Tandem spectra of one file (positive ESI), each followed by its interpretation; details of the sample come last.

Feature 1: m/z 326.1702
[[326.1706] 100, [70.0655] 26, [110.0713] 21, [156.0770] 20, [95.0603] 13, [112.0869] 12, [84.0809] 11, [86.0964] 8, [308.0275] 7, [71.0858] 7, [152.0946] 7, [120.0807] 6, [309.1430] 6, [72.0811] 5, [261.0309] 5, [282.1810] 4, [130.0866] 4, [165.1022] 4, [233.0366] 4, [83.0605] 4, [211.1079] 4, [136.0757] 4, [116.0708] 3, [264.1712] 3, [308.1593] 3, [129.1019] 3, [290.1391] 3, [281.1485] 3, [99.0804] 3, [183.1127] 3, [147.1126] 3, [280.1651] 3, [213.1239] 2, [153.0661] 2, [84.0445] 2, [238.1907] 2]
Ion formula C15H24N3O5+; adduct and structure open. Class: Carboxylic acids and derivatives. Observed at 90 s.
Peak assignments: 326.1706 C15H24N3O5+ precursor | 309.1430 C15H21N2O5+ | 308.1593 C15H22N3O4+ | 282.1810 C14H24N3O3+ | 281.1485 C14H21N2O4+ | 280.1651 C14H22N3O3+ | 264.1712 C14H22N3O2+ | 238.1907 C13H24N3O+ | 213.1239 C10H17N2O3+ | 211.1079 C10H15N2O3+ | 183.1127 C9H15N2O2+ | 165.1022 C9H13N2O+ | 156.0770 C6H10N3O2+ | 153.0661 C7H9N2O2+ | 147.1126 C6H15N2O2+ | 136.0757 C8H10NO+ | 130.0866 C6H12NO2+ | 129.1019 C6H13N2O+ | 120.0807 C8H10N+ | 116.0708 C5H10NO2+ | 112.0869 C5H10N3+ | 110.0713 C5H8N3+ | 99.0804 C6H11O+ | 95.0603 C5H7N2+ | 86.0964 C5H12N+ | 84.0809 C5H10N+ | 84.0445 C4H6NO+ | 83.0605 C4H7N2+ | 72.0811 C4H10N+ | 71.0858 C5H11+ | 70.0655 C4H8N+

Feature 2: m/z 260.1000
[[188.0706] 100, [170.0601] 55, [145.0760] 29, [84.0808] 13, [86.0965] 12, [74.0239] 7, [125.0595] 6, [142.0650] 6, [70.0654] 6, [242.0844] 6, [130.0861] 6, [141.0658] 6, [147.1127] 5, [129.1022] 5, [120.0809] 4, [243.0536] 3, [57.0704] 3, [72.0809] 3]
Ion formula C13H14N3O3+; adduct and structure open. Class: Carboxylic acids and derivatives. Observed at 93 s.
Peak assignments: 188.0706 C11H10NO2+ | 170.0601 C11H8NO+ | 145.0760 C9H9N2+ | 142.0650 C10H8N+ | 141.0658 C6H9N2O2+ | 125.0595 C7H9O2+ | 84.0808 C5H10N+ | 74.0239 C2H4NO2+ | 70.0654 C4H8N+

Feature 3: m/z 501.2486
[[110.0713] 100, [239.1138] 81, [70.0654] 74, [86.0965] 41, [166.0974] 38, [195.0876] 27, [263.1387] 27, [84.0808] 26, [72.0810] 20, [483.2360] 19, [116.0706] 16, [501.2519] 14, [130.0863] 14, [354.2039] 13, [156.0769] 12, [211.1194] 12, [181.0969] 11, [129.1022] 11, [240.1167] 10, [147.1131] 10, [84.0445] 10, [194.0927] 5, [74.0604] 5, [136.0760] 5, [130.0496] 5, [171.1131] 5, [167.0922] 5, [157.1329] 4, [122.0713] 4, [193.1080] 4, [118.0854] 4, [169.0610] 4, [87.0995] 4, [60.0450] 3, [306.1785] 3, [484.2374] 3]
C24H33N6O6+; most likely C24H32N6O6 as [M+H]+. No structure assigned. Class: Polypeptides. Observed at 99 s.
Chance of each structure for C24H32N6O6 [M+H]+: CC(O)C(NC(=O)C(N)Cc1cnc[nH]1)C(=O)N1CCCC1C(=O)NC(Cc1ccccc1)C(=O)O (in silico): 0.21 | none of these: 0.79
Peak assignments: 483.2360 C24H31N6O5+ | 263.1387 C14H19N2O3+ | 239.1138 C10H15N4O3+ | 211.1194 C9H15N4O2+ | 194.0927 C9H12N3O2+ | 181.0969 C9H13N2O2+ | 171.1131 C8H15N2O2+ | 166.0974 C8H12N3O+ | 157.1329 C8H17N2O+ | 156.0769 C6H10N3O2+ | 147.1131 C6H15N2O2+ | 136.0760 C8H10NO+ | 130.0863 C6H12NO2+ | 130.0496 C5H8NO3+ | 129.1022 C6H13N2O+ | 122.0713 C6H8N3+ | 116.0706 C5H10NO2+ | 110.0713 C5H8N3+ | 86.0965 C5H12N+ | 84.0808 C5H10N+ | 84.0445 C4H6NO+ | 74.0604 C3H8NO+ | 72.0810 C4H10N+ | 70.0654 C4H8N+

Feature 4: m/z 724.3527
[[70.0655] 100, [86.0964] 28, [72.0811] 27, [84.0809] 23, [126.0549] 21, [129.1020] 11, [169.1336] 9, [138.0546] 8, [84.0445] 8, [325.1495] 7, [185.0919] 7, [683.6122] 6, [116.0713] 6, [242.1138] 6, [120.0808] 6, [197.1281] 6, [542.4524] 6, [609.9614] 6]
C32H50N7O12+; most likely C32H49N7O12 as [M+H]+. No structure assigned. Class: Polypeptides. Observed at 103 s.
Chance of each structure for C32H49N7O12 [M+H]+: CC(C)C(N)C(=O)N1CCCC1C(=O)NC(CO)C(=O)NCC(=O)NC(C(=O)NC(C(=O)NC(Cc1ccc(O)cc1)C(=O)O)C(C)O)C(C)O (in silico): 0.13 | none of these: 0.87
Peak assignments: 197.1281 C10H17N2O2+ | 185.0919 C8H13N2O3+ | 169.1336 C9H17N2O+ | 138.0546 C7H8NO2+ | 129.1020 C6H13N2O+ | 126.0549 C6H8NO2+ | 120.0808 C8H10N+ | 116.0713 C5H10NO2+ | 86.0964 C5H12N+ | 84.0809 C5H10N+ | 84.0445 C4H6NO+ | 72.0811 C4H10N+ | 70.0655 C4H8N+

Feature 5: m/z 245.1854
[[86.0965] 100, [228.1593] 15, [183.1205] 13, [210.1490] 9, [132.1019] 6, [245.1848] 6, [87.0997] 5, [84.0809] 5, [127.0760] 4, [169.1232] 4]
Formula C12H24N2O3, ion [M+H]+. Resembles Leucylleucine (C(=O)(O)C(CC(C)C)NC(=O)C(N)CC(C)C) but not peak for peak; possibly an isomer. The isomer H-Leu-Ile-OH (CCC(C)C(NC(=O)C(N)CC(C)C)C(=O)O) fits about as well. Belongs to Organic acids and derivatives / Carboxylic acids and derivatives. Observed at 105 s.
Peak assignments: 245.1848 C12H25N2O3+ precursor | 132.1019 C6H14NO2+ | 86.0965 C5H12N+ | 84.0809 C5H10N+

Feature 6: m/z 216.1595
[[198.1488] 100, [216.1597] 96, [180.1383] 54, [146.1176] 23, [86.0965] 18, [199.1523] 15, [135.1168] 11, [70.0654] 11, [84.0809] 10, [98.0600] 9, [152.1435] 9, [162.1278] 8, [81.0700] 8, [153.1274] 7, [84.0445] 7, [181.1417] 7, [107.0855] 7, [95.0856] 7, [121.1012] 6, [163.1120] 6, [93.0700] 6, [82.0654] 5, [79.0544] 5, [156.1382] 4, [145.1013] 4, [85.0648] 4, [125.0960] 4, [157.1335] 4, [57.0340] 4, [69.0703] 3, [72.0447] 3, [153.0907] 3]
Ion formula C11H22NO3+; adduct and structure open. Observed at 106 s.
Peak assignments: 216.1597 C11H22NO3+ precursor | 198.1488 C11H20NO2+ | 180.1383 C11H18NO+ | 163.1120 C11H15O+ | 162.1278 C11H16N+ | 156.1382 C9H18NO+ | 153.1274 C10H17O+ | 152.1435 C10H18N+ | 146.1176 C7H16NO2+ | 145.1013 C11H13+ | 135.1168 C10H15+ | 125.0960 C8H13O+ | 107.0855 C8H11+ | 98.0600 C5H8NO+ | 95.0856 C7H11+ | 93.0700 C7H9+ | 86.0965 C5H12N+ | 85.0648 C5H9O+ | 84.0809 C5H10N+ | 84.0445 C4H6NO+ | 82.0654 C5H8N+ | 81.0700 C6H9+ | 79.0544 C6H7+ | 70.0654 C4H8N+

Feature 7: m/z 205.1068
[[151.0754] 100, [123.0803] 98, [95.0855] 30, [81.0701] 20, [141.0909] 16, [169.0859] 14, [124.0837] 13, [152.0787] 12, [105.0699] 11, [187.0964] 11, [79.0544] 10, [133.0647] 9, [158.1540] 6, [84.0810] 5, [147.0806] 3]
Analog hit: Hydroxysebacic acid | O=C(O)CCCCCCC(O)CC(=O)O | [M+H]+ | delta -14.0157 | -CH2. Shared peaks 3, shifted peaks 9. Likely C9H16O5, observed as [M+H]+. The link is tentative. Observed at 109 s.
Peak assignments: 187.0964 C9H15O4+ | 169.0859 C9H13O3+ | 151.0754 C9H11O2+ | 141.0909 C8H13O2+ | 133.0647 C9H9O+ | 123.0803 C8H11O+ | 105.0699 C8H9+ | 95.0855 C7H11+ | 81.0701 C6H9+ | 79.0544 C6H7+

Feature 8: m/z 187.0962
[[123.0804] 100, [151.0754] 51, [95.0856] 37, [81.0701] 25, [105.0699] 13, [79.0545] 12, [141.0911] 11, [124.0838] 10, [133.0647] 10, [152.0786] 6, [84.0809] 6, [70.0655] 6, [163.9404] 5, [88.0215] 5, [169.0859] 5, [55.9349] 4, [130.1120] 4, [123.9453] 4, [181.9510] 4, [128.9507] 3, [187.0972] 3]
C9H15O4+; most likely C9H14O4 as [M+H]+. No structure assigned. Observed at 109 s.
Peak assignments: 187.0972 C9H15O4+ precursor | 169.0859 C9H13O3+ | 151.0754 C9H11O2+ | 141.0911 C8H13O2+ | 133.0647 C9H9O+ | 123.0804 C8H11O+ | 105.0699 C8H9+ | 95.0856 C7H11+ | 81.0701 C6H9+ | 79.0545 C6H7+

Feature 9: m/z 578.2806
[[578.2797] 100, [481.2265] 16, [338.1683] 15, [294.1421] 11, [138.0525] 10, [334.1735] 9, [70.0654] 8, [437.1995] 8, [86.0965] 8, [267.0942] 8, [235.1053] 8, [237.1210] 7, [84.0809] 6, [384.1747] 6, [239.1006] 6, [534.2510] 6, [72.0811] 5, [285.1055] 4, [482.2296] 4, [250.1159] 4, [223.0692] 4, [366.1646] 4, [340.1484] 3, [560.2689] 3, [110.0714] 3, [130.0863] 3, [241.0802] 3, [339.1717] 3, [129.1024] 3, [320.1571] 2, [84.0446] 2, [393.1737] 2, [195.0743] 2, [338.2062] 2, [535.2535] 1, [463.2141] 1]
C25H41N5NaO9+; most likely C25H41N5O9 as [M+Na]+. No structure assigned. Observed at 110 s.
Peak assignments: 578.2797 C25H41N5NaO9+ precursor | 560.2689 C25H39N5NaO8+ | 534.2510 C23H37N5NaO8+ | 463.2141 C20H32N4NaO7+ | 437.1995 C18H30N4NaO7+ | 239.1006 C9H16N2NaO4+ | 223.0692 C8H12N2NaO4+ | 195.0743 C7H12N2NaO3+ | 138.0525 C5H9NNaO2+ | 130.0863 C6H12NO2+ | 129.1024 C6H13N2O+ | 110.0714 C5H8N3+ | 86.0965 C5H12N+ | 84.0809 C5H10N+ | 84.0446 C4H6NO+ | 72.0811 C4H10N+ | 70.0654 C4H8N+

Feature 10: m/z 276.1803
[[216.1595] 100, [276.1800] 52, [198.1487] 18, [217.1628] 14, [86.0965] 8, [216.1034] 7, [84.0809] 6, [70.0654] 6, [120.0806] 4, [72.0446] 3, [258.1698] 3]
C13H26NO5+; most likely C13H25NO5 as [M+H]+. No structure assigned. Observed at 111 s.
Peak assignments: 276.1800 C13H26NO5+ precursor | 216.1595 C11H22NO3+ | 198.1487 C11H20NO2+ | 120.0806 C8H10N+ | 86.0965 C5H12N+ | 84.0809 C5H10N+ | 70.0654 C4H8N+

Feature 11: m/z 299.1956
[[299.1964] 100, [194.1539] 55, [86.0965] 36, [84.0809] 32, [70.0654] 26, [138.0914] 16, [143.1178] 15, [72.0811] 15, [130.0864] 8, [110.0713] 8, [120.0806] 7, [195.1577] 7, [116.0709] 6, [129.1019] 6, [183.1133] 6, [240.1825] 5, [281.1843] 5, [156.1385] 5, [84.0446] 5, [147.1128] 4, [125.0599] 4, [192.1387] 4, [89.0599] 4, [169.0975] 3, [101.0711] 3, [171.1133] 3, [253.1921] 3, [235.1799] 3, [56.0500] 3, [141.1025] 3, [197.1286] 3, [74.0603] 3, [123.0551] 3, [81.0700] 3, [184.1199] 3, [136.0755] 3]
C15H27N2O4+ fits the precursor and fragments; [M+H]+ of C15H26N2O4. Structure not assigned. Observed at 112 s.
Peak assignments: 299.1964 C15H27N2O4+ precursor | 281.1843 C15H25N2O3+ | 253.1921 C14H25N2O2+ | 235.1799 C14H23N2O+ | 197.1286 C10H17N2O2+ | 194.1539 C12H20NO+ | 192.1387 C12H18NO+ | 183.1133 C9H15N2O2+ | 171.1133 C8H15N2O2+ | 169.0975 C8H13N2O2+ | 156.1385 C9H18NO+ | 147.1128 C6H15N2O2+ | 143.1178 C7H15N2O+ | 141.1025 C7H13N2O+ | 138.0914 C8H12NO+ | 136.0755 C8H10NO+ | 130.0864 C6H12NO2+ | 129.1019 C6H13N2O+ | 125.0599 C7H9O2+ | 123.0551 C6H7N2O+ | 120.0806 C8H10N+ | 116.0709 C5H10NO2+ | 101.0711 C4H9N2O+ | 86.0965 C5H12N+ | 84.0809 C5H10N+ | 84.0446 C4H6NO+ | 81.0700 C6H9+ | 74.0603 C3H8NO+ | 72.0811 C4H10N+ | 70.0654 C4H8N+ | 56.0500 C3H6N+

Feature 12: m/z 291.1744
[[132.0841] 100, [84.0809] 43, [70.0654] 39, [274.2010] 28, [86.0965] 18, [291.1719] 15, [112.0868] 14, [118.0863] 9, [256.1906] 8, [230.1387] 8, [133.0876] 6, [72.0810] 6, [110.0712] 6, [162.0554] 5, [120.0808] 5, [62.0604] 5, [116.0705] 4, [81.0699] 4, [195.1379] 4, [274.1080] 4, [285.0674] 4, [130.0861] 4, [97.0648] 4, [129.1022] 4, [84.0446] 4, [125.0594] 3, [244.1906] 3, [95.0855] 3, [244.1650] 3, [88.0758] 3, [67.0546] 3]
C13H27N2O3S+; most likely C13H26N2O3S as [M+H]+. No structure assigned. Class: Carboxylic acids and derivatives. Observed at 113 s.
Peak assignments: 291.1719 C13H27N2O3S+ precursor | 195.1379 C12H19O2+ | 132.0841 C6H14NS+ | 120.0808 C8H10N+ | 118.0863 C5H12NO2+ | 116.0705 C5H10NO2+ | 86.0965 C5H12N+ | 84.0809 C5H10N+ | 81.0699 C6H9+ | 72.0810 C4H10N+ | 70.0654 C4H8N+ | 62.0604 C2H8NO+

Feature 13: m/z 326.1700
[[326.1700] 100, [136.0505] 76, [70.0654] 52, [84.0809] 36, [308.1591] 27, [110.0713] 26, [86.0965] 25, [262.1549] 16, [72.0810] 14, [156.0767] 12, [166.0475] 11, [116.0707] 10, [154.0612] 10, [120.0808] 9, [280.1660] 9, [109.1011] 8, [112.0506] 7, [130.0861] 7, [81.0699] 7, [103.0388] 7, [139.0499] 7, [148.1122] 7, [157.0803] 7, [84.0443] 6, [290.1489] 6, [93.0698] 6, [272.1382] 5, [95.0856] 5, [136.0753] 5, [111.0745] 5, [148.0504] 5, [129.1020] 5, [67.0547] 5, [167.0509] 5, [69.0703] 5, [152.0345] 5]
Ion formula probably C15H24N3O5+. Observed at 124 s.
Peak assignments: 326.1700 C15H24N3O5+ precursor | 308.1591 C15H22N3O4+ | 290.1489 C15H20N3O3+ | 280.1660 C14H22N3O3+ | 272.1382 C15H18N3O2+ | 262.1549 C14H20N3O2+ | 156.0767 C6H10N3O2+ | 154.0612 C6H8N3O2+ | 152.0345 C7H6NO3+ | 148.1122 C10H14N+ | 148.0504 C7H6N3O+ | 139.0499 C6H7N2O2+ | 136.0753 C8H10NO+ | 136.0505 C6H6N3O+ | 130.0861 C6H12NO2+ | 129.1020 C6H13N2O+ | 120.0808 C8H10N+ | 116.0707 C5H10NO2+ | 112.0506 C4H6N3O+ | 110.0713 C5H8N3+ | 109.1011 C8H13+ | 103.0388 C4H7O3+ | 95.0856 C7H11+ | 93.0698 C7H9+ | 86.0965 C5H12N+ | 84.0809 C5H10N+ | 84.0443 C4H6NO+ | 81.0699 C6H9+ | 72.0810 C4H10N+ | 70.0654 C4H8N+ | 69.0703 C5H9+ | 67.0547 C5H7+

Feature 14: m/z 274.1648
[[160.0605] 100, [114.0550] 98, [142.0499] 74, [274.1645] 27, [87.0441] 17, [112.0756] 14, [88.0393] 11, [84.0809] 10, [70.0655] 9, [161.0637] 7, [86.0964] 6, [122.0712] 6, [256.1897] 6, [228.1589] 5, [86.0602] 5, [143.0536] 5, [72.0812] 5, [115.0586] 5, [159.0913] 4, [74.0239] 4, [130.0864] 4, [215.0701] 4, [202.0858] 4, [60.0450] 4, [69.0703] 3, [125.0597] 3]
C13H24NO5+; most likely C13H23NO5 as [M+H]+. No structure assigned. Class: Carboxylic acids and derivatives. Observed at 125 s.
Chance of each structure for C13H23NO5 [M+H]+: CCCCCC(=O)CC(NCCCC(=O)O)C(=O)O (in silico): 0.21 | none of these: 0.79
Peak assignments: 274.1645 C13H24NO5+ precursor | 228.1589 C12H22NO3+ | 160.0605 C6H10NO4+ | 142.0499 C6H8NO3+ | 130.0864 C6H12NO2+ | 114.0550 C5H8NO2+ | 112.0756 C6H10NO+ | 88.0393 C3H6NO2+ | 87.0441 C4H7O2+ | 86.0964 C5H12N+ | 86.0602 C4H8NO+ | 84.0809 C5H10N+ | 74.0239 C2H4NO2+ | 72.0812 C4H10N+ | 70.0655 C4H8N+

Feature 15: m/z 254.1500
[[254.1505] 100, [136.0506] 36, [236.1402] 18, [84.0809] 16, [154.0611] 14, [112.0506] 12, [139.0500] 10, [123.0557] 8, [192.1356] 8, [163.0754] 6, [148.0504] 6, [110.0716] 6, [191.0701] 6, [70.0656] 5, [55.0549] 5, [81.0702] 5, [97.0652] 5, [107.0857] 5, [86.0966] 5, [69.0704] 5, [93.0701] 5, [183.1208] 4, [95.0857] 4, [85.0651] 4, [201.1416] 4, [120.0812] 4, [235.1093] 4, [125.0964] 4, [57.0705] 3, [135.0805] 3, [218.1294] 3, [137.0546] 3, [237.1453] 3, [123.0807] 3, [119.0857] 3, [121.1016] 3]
C12H20N3O3+; most likely C12H19N3O3 as [M+H]+. No structure assigned. Observed at 126 s.
Peak assignments: 254.1505 C12H20N3O3+ precursor | 236.1402 C12H18N3O2+ | 218.1294 C12H16N3O+ | 163.0754 C10H11O2+ | 154.0611 C6H8N3O2+ | 139.0500 C6H7N2O2+ | 136.0506 C6H6N3O+ | 135.0805 C9H11O+ | 125.0964 C8H13O+ | 123.0807 C8H11O+ | 123.0557 C6H7N2O+ | 120.0812 C8H10N+ | 119.0857 C9H11+ | 112.0506 C4H6N3O+ | 110.0716 C5H8N3+ | 107.0857 C8H11+ | 97.0652 C6H9O+ | 95.0857 C7H11+ | 93.0701 C7H9+ | 86.0966 C5H12N+ | 85.0651 C5H9O+ | 84.0809 C5H10N+ | 81.0702 C6H9+ | 70.0656 C4H8N+ | 69.0704 C5H9+ | 57.0705 C4H9+ | 55.0549 C4H7+

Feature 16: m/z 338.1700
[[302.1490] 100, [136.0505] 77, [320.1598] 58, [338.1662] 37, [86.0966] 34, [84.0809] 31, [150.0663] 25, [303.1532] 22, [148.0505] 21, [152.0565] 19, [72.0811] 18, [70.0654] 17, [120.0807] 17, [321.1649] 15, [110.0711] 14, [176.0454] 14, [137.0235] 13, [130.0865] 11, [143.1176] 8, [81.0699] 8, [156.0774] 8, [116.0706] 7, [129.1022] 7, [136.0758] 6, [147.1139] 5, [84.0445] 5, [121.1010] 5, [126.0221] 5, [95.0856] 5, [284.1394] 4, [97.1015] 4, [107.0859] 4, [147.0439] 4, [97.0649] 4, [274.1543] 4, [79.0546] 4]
Ion formula C16H24N3O5+; adduct and structure open. Observed at 127 s.
Peak assignments: 320.1598 C16H22N3O4+ | 302.1490 C16H20N3O3+ | 284.1394 C16H18N3O2+ | 274.1543 C15H20N3O2+ | 176.0454 C8H6N3O2+ | 156.0774 C6H10N3O2+ | 152.0565 C4H10NO5+ | 150.0663 C7H8N3O+ | 148.0505 C7H6N3O+ | 147.1139 C6H15N2O2+ | 147.0439 C9H7O2+ | 143.1176 C7H15N2O+ | 137.0235 C7H5O3+ | 136.0758 C8H10NO+ | 136.0505 C6H6N3O+ | 130.0865 C6H12NO2+ | 129.1022 C6H13N2O+ | 120.0807 C8H10N+ | 116.0706 C5H10NO2+ | 110.0711 C5H8N3+ | 107.0859 C8H11+ | 97.1015 C7H13+ | 97.0649 C6H9O+ | 95.0856 C7H11+ | 86.0966 C5H12N+ | 84.0809 C5H10N+ | 84.0445 C4H6NO+ | 81.0699 C6H9+ | 72.0811 C4H10N+ | 70.0654 C4H8N+

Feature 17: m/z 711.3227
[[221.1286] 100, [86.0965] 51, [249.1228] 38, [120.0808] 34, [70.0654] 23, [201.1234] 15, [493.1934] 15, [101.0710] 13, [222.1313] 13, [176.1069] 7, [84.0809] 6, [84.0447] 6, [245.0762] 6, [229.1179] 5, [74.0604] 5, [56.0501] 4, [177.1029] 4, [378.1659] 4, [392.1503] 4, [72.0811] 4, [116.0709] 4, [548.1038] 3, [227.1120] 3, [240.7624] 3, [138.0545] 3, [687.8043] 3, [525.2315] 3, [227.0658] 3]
C31H47N6O13+; most likely C31H46N6O13 as [M+H]+. No structure assigned. Observed at 127 s.
Peak assignments: 249.1228 C13H17N2O3+ | 221.1286 C12H17N2O2+ | 201.1234 C9H17N2O3+ | 176.1069 C11H14NO+ | 120.0808 C8H10N+ | 101.0710 C4H9N2O+ | 86.0965 C5H12N+ | 84.0809 C5H10N+ | 84.0447 C4H6NO+ | 74.0604 C3H8NO+ | 70.0654 C4H8N+ | 56.0501 C3H6N+

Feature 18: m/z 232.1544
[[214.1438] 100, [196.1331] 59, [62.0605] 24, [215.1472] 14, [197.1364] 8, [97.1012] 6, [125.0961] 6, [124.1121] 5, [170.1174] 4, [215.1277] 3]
Ion formula C11H22NO4+; adduct and structure open. Class: Hydroxy acids and derivatives. Observed at 128 s.
Peak assignments: 214.1438 C11H20NO3+ | 196.1331 C11H18NO2+ | 125.0961 C8H13O+ | 124.1121 C8H14N+ | 97.1012 C7H13+ | 62.0605 C2H8NO+

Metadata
Sample origin: Mus musculus
MS platform: Q Exactive
Preparation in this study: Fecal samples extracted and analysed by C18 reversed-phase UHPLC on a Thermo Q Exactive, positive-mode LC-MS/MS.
Time: before sleep disruption
Treatment: control (no sleep disruption)
Method: C18 RP UHPLC, Q Exactive, positive mode
Medium: regular chow diet
Material: feces
Latitude and longitude as deposited: 42.06 N, 87.67 W
Strain: C57BL/6N
Study: ONR MouseStudy
